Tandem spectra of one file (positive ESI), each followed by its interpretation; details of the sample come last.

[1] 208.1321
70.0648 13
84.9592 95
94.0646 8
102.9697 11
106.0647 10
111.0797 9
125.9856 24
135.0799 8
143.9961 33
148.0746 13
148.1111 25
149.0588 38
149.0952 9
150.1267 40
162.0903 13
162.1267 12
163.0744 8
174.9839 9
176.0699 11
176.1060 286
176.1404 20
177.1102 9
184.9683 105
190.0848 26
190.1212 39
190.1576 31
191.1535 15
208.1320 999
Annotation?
Ion formula C12H18NO2+; adduct and structure open. Elutes at 3.7 min.
Peak formulas, by exact mass: 70.0648 = C4H8N+; 148.0746 = C9H10NO+; 148.1111 = C10H14N+; 149.0588 = C9H9O2+; 150.1267 = C10H16N+; 162.0903 = C10H12NO+; 162.1267 = C11H16N+; 176.1060 = C11H14NO+; 190.1212 = C12H16NO+; 208.1320 = C12H18NO2+ precursor

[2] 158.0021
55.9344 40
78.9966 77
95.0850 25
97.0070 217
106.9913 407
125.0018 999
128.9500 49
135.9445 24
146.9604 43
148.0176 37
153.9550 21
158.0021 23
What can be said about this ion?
Unknown. Elutes at 3.8 min.

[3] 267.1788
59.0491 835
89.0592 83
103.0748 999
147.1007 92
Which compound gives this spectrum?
Ion formula C12H27O6+; adduct and structure open. Class: Organooxygen compounds. Elutes at 3.7 min.
Peak formulas, by exact mass: 59.0491 = C3H7O+; 89.0592 = C4H9O2+; 103.0748 = C5H11O2+; 147.1007 = C7H15O3+

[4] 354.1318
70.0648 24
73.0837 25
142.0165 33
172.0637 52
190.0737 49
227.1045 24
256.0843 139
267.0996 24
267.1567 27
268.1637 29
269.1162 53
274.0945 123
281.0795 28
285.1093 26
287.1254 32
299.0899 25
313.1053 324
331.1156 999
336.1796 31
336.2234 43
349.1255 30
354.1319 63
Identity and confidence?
Unassigned. Elutes at 3.8 min.

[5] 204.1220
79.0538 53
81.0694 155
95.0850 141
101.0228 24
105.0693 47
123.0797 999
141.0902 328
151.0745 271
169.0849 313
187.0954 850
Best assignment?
Ion formula C9H18NO4+; adduct and structure open. Elutes at 3.7 min.
Peak formulas, by exact mass: 79.0538 = C6H7+; 81.0694 = C6H9+; 95.0850 = C7H11+; 105.0693 = C8H9+; 123.0797 = C8H11O+; 141.0902 = C8H13O2+; 151.0745 = C9H11O2+; 169.0849 = C9H13O3+; 187.0954 = C9H15O4+

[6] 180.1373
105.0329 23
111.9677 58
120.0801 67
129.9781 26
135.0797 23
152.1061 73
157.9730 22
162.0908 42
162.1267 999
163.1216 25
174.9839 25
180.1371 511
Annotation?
Ion formula C11H18NO+; adduct and structure open. Elutes at 3.8 min.
Peak formulas, by exact mass: 120.0801 = C8H10N+; 152.1061 = C9H14NO+; 162.1267 = C11H16N+; 180.1371 = C11H18NO+ precursor

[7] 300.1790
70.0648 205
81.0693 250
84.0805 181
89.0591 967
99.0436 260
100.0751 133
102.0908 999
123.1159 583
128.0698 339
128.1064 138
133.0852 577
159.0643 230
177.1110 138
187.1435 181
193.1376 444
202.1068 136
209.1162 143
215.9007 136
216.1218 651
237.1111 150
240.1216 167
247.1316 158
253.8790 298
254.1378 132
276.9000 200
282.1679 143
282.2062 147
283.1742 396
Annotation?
Ion formula C15H26NO5+; adduct and structure open. Elutes at 3.7 min.
Peak formulas, by exact mass: 81.0693 = C6H9+; 89.0591 = C4H9O2+; 99.0436 = C5H7O2+; 123.1159 = C9H15+; 133.0852 = C6H13O3+; 159.0643 = C7H11O4+; 177.1110 = C8H17O4+; 202.1068 = C9H16NO4+; 209.1162 = C12H17O3+; 216.1218 = C10H18NO4+; 237.1111 = C13H17O4+; 240.1216 = C12H18NO4+; 247.1316 = C15H19O3+; 254.1378 = C13H20NO4+; 282.1679 = C15H24NO4+

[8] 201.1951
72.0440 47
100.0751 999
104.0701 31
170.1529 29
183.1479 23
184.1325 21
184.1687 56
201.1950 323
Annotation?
Likely formula C11H24N2O ([M+H]+, ion C11H25N2O+). Elutes at 3.7 min.
Peak formulas, by exact mass: 72.0440 = C3H6NO+; 100.0751 = C5H10NO+; 184.1687 = C11H22NO+; 201.1950 = C11H25N2O+ precursor
Possible structures for C11H24N2O [M+H]+ (probability): CCCCCCNCCCNC(C)=O (in silico), p=0.12; CCC(C)C(C)NCCCNC(C)=O (in silico), p=0.05; not listed, p=0.83

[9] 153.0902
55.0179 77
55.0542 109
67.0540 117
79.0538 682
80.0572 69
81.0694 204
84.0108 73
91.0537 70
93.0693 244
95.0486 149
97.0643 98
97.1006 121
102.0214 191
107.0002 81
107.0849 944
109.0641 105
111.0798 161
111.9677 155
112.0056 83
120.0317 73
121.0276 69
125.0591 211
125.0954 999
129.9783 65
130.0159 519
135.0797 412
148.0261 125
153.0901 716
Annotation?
Ion formula C9H13O2+; adduct and structure open. May be an in-source fragment. Elutes at 3.8 min.
Peak formulas, by exact mass: 55.0179 = C3H3O+; 55.0542 = C4H7+; 67.0540 = C5H7+; 79.0538 = C6H7+; 81.0694 = C6H9+; 91.0537 = C7H7+; 93.0693 = C7H9+; 95.0486 = C6H7O+; 97.0643 = C6H9O+; 97.1006 = C7H13+; 107.0849 = C8H11+; 109.0641 = C7H9O+; 111.0798 = C7H11O+; 125.0591 = C7H9O2+; 125.0954 = C8H13O+; 135.0797 = C9H11O+; 153.0901 = C9H13O2+ precursor

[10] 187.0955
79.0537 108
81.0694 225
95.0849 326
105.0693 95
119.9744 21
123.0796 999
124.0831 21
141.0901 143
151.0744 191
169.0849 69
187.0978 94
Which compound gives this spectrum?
Ion formula C9H15O4+; adduct and structure open. Elutes at 3.7 min.
Peak formulas, by exact mass: 79.0537 = C6H7+; 81.0694 = C6H9+; 95.0849 = C7H11+; 105.0693 = C8H9+; 123.0796 = C8H11O+; 141.0901 = C8H13O2+; 151.0744 = C9H11O2+; 169.0849 = C9H13O3+

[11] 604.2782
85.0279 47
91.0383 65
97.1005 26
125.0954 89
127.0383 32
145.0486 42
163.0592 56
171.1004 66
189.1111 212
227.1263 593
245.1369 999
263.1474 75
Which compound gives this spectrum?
Likely formula C24H42O16 ([M+NH4]+, ion C24H46NO16+). Elutes at 3.8 min.
Peak formulas, by exact mass: 85.0279 = C4H5O2+; 91.0383 = C3H7O3+; 125.0954 = C8H13O+; 145.0486 = C6H9O4+; 163.0592 = C6H11O5+; 171.1004 = C9H15O3+; 189.1111 = C9H17O4+; 227.1263 = C12H19O4+; 245.1369 = C12H21O5+; 263.1474 = C12H23O6+

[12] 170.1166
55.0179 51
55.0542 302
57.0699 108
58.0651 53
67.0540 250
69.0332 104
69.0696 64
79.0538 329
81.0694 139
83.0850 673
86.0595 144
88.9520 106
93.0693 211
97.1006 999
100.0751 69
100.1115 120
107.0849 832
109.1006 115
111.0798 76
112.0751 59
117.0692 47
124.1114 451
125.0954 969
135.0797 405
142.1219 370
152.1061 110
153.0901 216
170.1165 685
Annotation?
Ion formula C9H16NO2+; adduct and structure open. Elutes at 3.8 min.
Peak formulas, by exact mass: 55.0179 = C3H3O+; 55.0542 = C4H7+; 57.0699 = C4H9+; 58.0651 = C3H8N+; 67.0540 = C5H7+; 69.0332 = C4H5O+; 69.0696 = C5H9+; 79.0538 = C6H7+; 81.0694 = C6H9+; 83.0850 = C6H11+; 86.0595 = C4H8NO+; 93.0693 = C7H9+; 97.1006 = C7H13+; 100.0751 = C5H10NO+; 100.1115 = C6H14N+; 107.0849 = C8H11+; 109.1006 = C8H13+; 111.0798 = C7H11O+; 112.0751 = C6H10NO+; 117.0692 = C9H9+; 124.1114 = C8H14N+; 125.0954 = C8H13O+; 135.0797 = C9H11O+; 142.1219 = C8H16NO+; 152.1061 = C9H14NO+; 153.0901 = C9H13O2+; 170.1165 = C9H16NO2+ precursor

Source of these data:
Listed for the study as a whole: environmental samples, Synechococcus
Instrument: Q Exactive Plus
Preparation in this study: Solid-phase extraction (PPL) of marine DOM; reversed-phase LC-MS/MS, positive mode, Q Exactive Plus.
This injection: method: positive mode MS2, Q Exactive Plus; material: algal extract
Study: DOM Inter-Laboratory-LCMS-2021-Lab030
Tags: DOM, Interlab study
